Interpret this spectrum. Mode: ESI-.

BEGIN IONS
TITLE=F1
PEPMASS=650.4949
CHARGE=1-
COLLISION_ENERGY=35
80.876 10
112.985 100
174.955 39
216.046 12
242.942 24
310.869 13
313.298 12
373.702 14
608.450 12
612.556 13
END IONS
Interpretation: Ion formula C36H69NNaO7-; adduct and structure open. This ion alone may not settle the call. Confidence 0.98. Eluted at 7.8 min.

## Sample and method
Organism or sample type: Homo sapiens
Acquired on: Obitrap ID-X Tribrid
Study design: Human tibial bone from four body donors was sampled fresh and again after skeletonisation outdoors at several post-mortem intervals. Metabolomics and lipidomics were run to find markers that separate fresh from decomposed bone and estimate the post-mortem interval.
This injection: time: 834 days post-mortem; decomposition stage: Skeletonised; method: HILIC, negative ESI, metabolomics; material: tibial bone; clinical group: deceased body donor
Dataset: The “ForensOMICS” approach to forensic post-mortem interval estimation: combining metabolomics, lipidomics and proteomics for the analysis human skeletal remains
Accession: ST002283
